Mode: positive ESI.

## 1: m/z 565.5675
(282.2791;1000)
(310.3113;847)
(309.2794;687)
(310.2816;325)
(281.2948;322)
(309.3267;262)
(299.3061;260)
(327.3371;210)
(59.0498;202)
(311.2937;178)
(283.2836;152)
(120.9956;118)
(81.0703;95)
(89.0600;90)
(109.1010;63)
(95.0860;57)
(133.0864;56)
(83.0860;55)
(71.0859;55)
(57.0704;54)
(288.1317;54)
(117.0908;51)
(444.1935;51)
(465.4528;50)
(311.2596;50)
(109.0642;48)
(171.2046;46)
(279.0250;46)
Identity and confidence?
Ion C36H73N2O2+, likely [M+H]+ of C36H72N2O2; structure open. Estimated probability 0.96. Retention time: 570 s.
Structure candidates for C36H72N2O2 [M+H]+, most likely first: 48% N-[2-(hexadecanoylamino)ethyl]octadecanamide, CCCCCCCCCCCCCCCCCC(=O)NCCNC(=O)CCCCCCCCCCCCCCC | 52% other
Annotated peaks: m/z 327.3371 C20H43N2O+ | m/z 310.3113 C20H40NO+ | m/z 309.3267 C20H41N2+ | m/z 309.2794 C20H37O2+ | m/z 299.3061 C18H39N2O+ | m/z 282.2791 C18H36NO+ | m/z 281.2948 C18H37N2+ | m/z 117.0908 C6H13O2+ | m/z 109.1010 C8H13+ | m/z 109.0642 C7H9O+ | m/z 95.0860 C7H11+ | m/z 83.0860 C6H11+ | m/z 81.0703 C6H9+ | m/z 71.0859 C5H11+ | m/z 59.0498 C3H7O+ | m/z 57.0704 C4H9+

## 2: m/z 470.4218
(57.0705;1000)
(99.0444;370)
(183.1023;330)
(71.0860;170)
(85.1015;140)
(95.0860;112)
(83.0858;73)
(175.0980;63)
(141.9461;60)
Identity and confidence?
Ion formula C28H56NO4+; adduct and structure open. Estimated probability 0.97. Retention time: 579 s.
Annotated peaks: m/z 183.1023 C10H15O3+ | m/z 99.0444 C5H7O2+ | m/z 95.0860 C7H11+ | m/z 85.1015 C6H13+ | m/z 83.0858 C6H11+ | m/z 71.0860 C5H11+ | m/z 57.0705 C4H9+

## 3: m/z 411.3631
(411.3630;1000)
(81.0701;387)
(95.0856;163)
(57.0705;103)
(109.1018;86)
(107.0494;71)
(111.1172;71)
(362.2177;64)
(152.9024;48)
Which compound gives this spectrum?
Ion formula C29H47O+; adduct and structure open. Class: Steroids and steroid derivatives. Estimated probability 1.00. Retention time: 581 s.
Annotated peaks: m/z 411.3630 precursor | m/z 111.1172 C8H15+ | m/z 109.1018 C8H13+ | m/z 107.0494 C7H7O+ | m/z 95.0856 C7H11+ | m/z 81.0701 C6H9+ | m/z 57.0705 C4H9+

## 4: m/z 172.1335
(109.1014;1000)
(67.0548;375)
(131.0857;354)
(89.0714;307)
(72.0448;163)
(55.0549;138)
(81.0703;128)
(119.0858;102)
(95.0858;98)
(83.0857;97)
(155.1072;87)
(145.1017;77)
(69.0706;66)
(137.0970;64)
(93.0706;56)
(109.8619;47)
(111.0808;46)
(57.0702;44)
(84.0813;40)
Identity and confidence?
Ion formula C9H18NO2+; adduct and structure open. Estimated probability 1.00. Retention time: 584 s.
Annotated peaks: m/z 155.1072 C9H15O2+ | m/z 137.0970 C9H13O+ | m/z 119.0858 C9H11+ | m/z 111.0808 C7H11O+ | m/z 109.1014 C8H13+ | m/z 95.0858 C7H11+ | m/z 93.0706 C7H9+ | m/z 83.0857 C6H11+ | m/z 81.0703 C6H9+ | m/z 69.0706 C5H9+ | m/z 67.0548 C5H7+ | m/z 57.0702 C4H9+ | m/z 55.0549 C4H7+

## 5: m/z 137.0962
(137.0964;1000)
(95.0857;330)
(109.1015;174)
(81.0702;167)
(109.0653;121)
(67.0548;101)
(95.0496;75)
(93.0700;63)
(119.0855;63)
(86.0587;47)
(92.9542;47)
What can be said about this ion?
Ion formula C9H13O+; adduct and structure open. Estimated probability 1.00. Retention time: 589 s.
Structure candidates for C9H12O [M+H]+, most likely first: 5% 4-Ethyl-2-methylphenol, CCc1ccc(O)c(C)c1 | 4% 2-Ethyl-6-methylphenol, CCc1cccc(C)c1O | 4% Cc1ccc(C(C)O)cc1 | 3% 2-Ethyl-4-methylphenol, CCc1cc(C)ccc1O | 84% other
Annotated peaks: m/z 137.0964 precursor | m/z 119.0855 C9H11+ | m/z 109.1015 C8H13+ | m/z 109.0653 C7H9O+ | m/z 95.0857 C7H11+ | m/z 95.0496 C6H7O+ | m/z 93.0700 C7H9+ | m/z 81.0702 C6H9+ | m/z 67.0548 C5H7+

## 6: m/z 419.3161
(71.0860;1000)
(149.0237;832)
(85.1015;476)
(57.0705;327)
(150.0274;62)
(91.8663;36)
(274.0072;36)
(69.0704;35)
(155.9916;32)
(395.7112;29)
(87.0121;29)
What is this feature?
C26H43O4+ fits the precursor and fragments; [M+H]+ of C26H42O4. Structure not assigned. Retention time: 593 s.
Annotated peaks: m/z 149.0237 C8H5O3+ | m/z 85.1015 C6H13+ | m/z 71.0860 C5H11+ | m/z 57.0705 C4H9+

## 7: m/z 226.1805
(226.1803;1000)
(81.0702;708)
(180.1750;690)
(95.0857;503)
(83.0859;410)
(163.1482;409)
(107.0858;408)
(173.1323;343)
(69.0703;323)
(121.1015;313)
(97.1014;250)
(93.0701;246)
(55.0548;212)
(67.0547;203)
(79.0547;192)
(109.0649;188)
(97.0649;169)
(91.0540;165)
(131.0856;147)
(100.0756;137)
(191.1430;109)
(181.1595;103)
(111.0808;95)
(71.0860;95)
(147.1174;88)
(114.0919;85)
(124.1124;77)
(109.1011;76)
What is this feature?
Ion formula C13H24NO2+; adduct and structure open. Estimated probability 1.00. Retention time: 601 s.
Structure candidates, most likely first: 9% 13-amino-13-oxotridecanoic acid, NC(=O)CCCCCCCCCCCC(=O)O as [M+H-H2O]+ (in silico) | 3% azacyclotetradecane-2,14-dione, O=C1CCCCCCCCCCCC(=O)N1 as [M+H]+ | 3% 12-(methylamino)-12-oxododecanoic acid, CNC(=O)CCCCCCCCCCC(=O)O as [M+H-H2O]+ | 85% other
Annotated peaks: m/z 226.1803 precursor | m/z 191.1430 C13H19O+ | m/z 181.1595 C12H21O+ | m/z 180.1750 C12H22N+ | m/z 173.1323 C13H17+ | m/z 163.1482 C12H19+ | m/z 147.1174 C11H15+ | m/z 131.0856 C10H11+ | m/z 124.1124 C8H14N+ | m/z 121.1015 C9H13+ | m/z 114.0919 C6H12NO+ | m/z 111.0808 C7H11O+ | m/z 109.1011 C8H13+ | m/z 109.0649 C7H9O+ | m/z 107.0858 C8H11+ | m/z 100.0756 C5H10NO+ | m/z 97.1014 C7H13+ | m/z 97.0649 C6H9O+ | m/z 95.0857 C7H11+ | m/z 93.0701 C7H9+ | m/z 91.0540 C7H7+ | m/z 83.0859 C6H11+ | m/z 81.0702 C6H9+ | m/z 79.0547 C6H7+ | m/z 71.0860 C5H11+ | m/z 69.0703 C5H9+ | m/z 67.0547 C5H7+ | m/z 55.0548 C4H7+

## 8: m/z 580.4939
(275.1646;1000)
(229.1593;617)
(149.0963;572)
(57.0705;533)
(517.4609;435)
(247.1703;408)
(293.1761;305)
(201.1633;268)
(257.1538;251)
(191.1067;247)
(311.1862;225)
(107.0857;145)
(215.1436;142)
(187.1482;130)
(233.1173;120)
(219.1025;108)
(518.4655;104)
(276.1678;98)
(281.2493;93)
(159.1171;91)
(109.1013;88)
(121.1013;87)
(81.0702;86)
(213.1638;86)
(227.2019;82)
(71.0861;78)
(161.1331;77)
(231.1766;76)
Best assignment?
Ion C35H66NO5+, likely [M+NH4]+ of C35H62O5; structure open. Estimated probability 0.94. Retention time: 602 s.
Annotated peaks: m/z 517.4609 C34H61O3+ | m/z 311.1862 C17H27O5+ | m/z 293.1761 C17H25O4+ | m/z 275.1646 C17H23O3+ | m/z 257.1538 C17H21O2+ | m/z 247.1703 C16H23O2+ | m/z 233.1173 C14H17O3+ | m/z 229.1593 C16H21O+ | m/z 227.2019 C14H27O2+ | m/z 219.1025 C13H15O3+ | m/z 215.1436 C15H19O+ | m/z 213.1638 C16H21+ | m/z 201.1633 C15H21+ | m/z 191.1067 C12H15O2+ | m/z 187.1482 C14H19+ | m/z 161.1331 C12H17+ | m/z 159.1171 C12H15+ | m/z 149.0963 C10H13O+ | m/z 121.1013 C9H13+ | m/z 109.1013 C8H13+ | m/z 107.0857 C8H11+ | m/z 81.0702 C6H9+ | m/z 71.0861 C5H11+ | m/z 57.0705 C4H9+

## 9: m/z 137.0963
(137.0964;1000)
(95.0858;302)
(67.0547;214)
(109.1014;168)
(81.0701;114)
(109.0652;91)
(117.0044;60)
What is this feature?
Ion formula C9H13O+; adduct and structure open. Estimated probability 1.00. Retention time: 619 s.
Annotated peaks: m/z 137.0964 precursor | m/z 109.1014 C8H13+ | m/z 109.0652 C7H9O+ | m/z 95.0858 C7H11+ | m/z 81.0701 C6H9+ | m/z 67.0547 C5H7+

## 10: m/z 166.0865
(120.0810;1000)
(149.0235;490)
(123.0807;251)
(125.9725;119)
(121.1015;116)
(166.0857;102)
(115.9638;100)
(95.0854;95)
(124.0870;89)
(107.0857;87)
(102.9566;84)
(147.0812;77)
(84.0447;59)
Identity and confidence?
Ion C9H12NO2+, likely [M+H]+ of C9H11NO2; structure open. Estimated probability 0.96. Retention time: 658 s.
Structure candidates for C9H11NO2 [M+H]+, most likely first: 16% Phenylalanine, NC(Cc1ccccc1)C(=O)O | 84% other
Annotated peaks: m/z 166.0857 precursor | m/z 123.0807 C8H11O+ | m/z 120.0810 C8H10N+ | m/z 107.0857 C8H11+ | m/z 95.0854 C7H11+ | m/z 84.0447 C4H6NO+

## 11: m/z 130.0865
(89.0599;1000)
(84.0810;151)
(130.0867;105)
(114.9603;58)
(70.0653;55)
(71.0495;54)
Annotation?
Ion formula C6H12NO2+; adduct and structure open. Estimated probability 1.00. Retention time: 704 s.
Annotated peaks: m/z 130.0867 precursor | m/z 89.0599 C4H9O2+ | m/z 84.0810 C5H10N+ | m/z 71.0495 C4H7O+ | m/z 70.0653 C4H8N+

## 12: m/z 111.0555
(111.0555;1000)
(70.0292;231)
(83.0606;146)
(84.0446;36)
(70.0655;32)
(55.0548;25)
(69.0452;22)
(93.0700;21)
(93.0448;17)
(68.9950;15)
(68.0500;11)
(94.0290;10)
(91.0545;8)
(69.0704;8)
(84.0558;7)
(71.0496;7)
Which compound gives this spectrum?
Ion formula C5H7N2O+; adduct and structure open. Estimated probability 1.00. Retention time: 706 s.
Annotated peaks: m/z 111.0555 precursor | m/z 94.0290 C5H4NO+ | m/z 93.0448 C5H5N2+ | m/z 84.0446 C4H6NO+ | m/z 83.0606 C4H7N2+ | m/z 70.0292 C3H4NO+ | m/z 69.0452 C3H5N2+ | m/z 68.0500 C4H6N+ | m/z 55.0548 C4H7+

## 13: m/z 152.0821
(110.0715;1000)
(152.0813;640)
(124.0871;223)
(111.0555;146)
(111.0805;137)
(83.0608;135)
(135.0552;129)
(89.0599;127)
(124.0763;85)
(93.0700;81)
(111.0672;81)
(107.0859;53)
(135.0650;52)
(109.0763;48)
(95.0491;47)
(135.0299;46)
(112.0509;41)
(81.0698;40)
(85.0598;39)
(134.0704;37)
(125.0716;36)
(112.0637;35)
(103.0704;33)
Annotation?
Ion formula C7H10N3O+; adduct and structure open. Estimated probability 1.00. Retention time: 707 s.
Annotated peaks: m/z 152.0813 precursor | m/z 135.0552 C7H7N2O+ | m/z 124.0871 C6H10N3+ | m/z 112.0509 C4H6N3O+ | m/z 111.0555 C5H7N2O+ | m/z 110.0715 C5H8N3+ | m/z 109.0763 C6H9N2+ | m/z 95.0491 C6H7O+ | m/z 83.0608 C4H7N2+ | m/z 81.0698 C6H9+

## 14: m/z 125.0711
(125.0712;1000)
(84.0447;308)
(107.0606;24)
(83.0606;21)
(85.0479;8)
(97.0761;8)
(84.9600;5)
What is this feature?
Ion formula C6H9N2O+; adduct and structure open. Estimated probability 1.00. Retention time: 708 s.
Annotated peaks: m/z 125.0712 precursor | m/z 107.0606 C6H7N2+ | m/z 84.0447 C4H6NO+ | m/z 83.0606 C4H7N2+

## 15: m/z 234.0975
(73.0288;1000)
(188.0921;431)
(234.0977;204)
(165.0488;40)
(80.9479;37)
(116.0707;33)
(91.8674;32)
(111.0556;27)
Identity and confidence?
Ion formula C9H16NO6+; adduct and structure open. Estimated probability 0.99. Retention time: 708 s.
Structure candidates for C9H15NO6 [M+H]+, most likely first: 42% 2-[bis(2-formyloxyethyl)amino]ethyl formate, O=COCCN(CCOC=O)CCOC=O | 5% 3-[bis(2-formyloxyethyl)amino]propanoic acid, O=COCCN(CCOC=O)CCC(=O)O | 4% 3-[bis(2-carboxyethyl)amino]propanoic acid, O=C(O)CCN(CCC(=O)O)CCC(=O)O | 49% other
Annotated peaks: m/z 234.0977 precursor | m/z 188.0921 C8H14NO4+ | m/z 73.0288 C3H5O2+

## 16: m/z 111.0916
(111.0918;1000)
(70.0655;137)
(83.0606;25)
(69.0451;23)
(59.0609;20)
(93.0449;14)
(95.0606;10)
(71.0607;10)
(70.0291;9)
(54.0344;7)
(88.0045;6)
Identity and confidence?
Ion formula C6H11N2+; adduct and structure open. Estimated probability 1.00. Retention time: 710 s.
Annotated peaks: m/z 111.0918 precursor | m/z 95.0606 C5H7N2+ | m/z 83.0606 C4H7N2+ | m/z 71.0607 C3H7N2+ | m/z 70.0655 C4H8N+ | m/z 69.0451 C3H5N2+ | m/z 59.0609 C2H7N2+ | m/z 54.0344 C3H4N+

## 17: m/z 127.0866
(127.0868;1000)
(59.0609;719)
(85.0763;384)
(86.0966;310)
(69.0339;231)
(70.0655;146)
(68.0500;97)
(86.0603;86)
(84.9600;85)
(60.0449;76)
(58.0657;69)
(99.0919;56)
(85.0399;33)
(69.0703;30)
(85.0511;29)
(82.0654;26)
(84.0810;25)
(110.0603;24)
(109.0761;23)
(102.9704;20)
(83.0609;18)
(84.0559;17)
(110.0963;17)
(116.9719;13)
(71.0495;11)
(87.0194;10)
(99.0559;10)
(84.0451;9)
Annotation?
Ion C6H11N2O+, likely [M+H]+ of C6H10N2O; structure open. Estimated probability 0.90. Retention time: 710 s.
Structure candidates for C6H10N2O [M+H]+, most likely first: 45% 2,4-dimethyl-4,5-dihydro-1H-pyrimidin-6-one, CC1=NC(C)CC(=O)N1 | 6% 2-methyl-1,4,5,6-tetrahydro-1,3-diazepin-7-one, CC1=NCCCC(=O)N1 | 49% other
Annotated peaks: m/z 127.0868 precursor | m/z 99.0919 C5H11N2+ | m/z 86.0603 C4H8NO+ | m/z 85.0763 C4H9N2+ | m/z 85.0399 C3H5N2O+ | m/z 70.0655 C4H8N+ | m/z 69.0703 C5H9+ | m/z 69.0339 C4H5O+ | m/z 68.0500 C4H6N+ | m/z 60.0449 C2H6NO+ | m/z 59.0609 C2H7N2+ | m/z 58.0657 C3H8N+

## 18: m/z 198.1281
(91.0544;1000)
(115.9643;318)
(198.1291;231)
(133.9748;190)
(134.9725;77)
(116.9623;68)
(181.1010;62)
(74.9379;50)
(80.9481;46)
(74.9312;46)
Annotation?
Ion formula C14H16N+; adduct and structure open. Class: Benzene and substituted derivatives. Estimated probability 0.97. Retention time: 712 s.
Annotated peaks: m/z 198.1291 precursor | m/z 181.1010 C14H13+ | m/z 91.0544 C7H7+

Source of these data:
Instrument: Q Exactive
Study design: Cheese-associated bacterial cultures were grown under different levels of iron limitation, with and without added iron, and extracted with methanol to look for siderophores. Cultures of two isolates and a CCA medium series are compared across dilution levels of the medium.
Run details: run type: standard; treatment: iron added
Title: Cheese culture extracts 20190516
Tags: cheese, bacteria, siderophore
Accession: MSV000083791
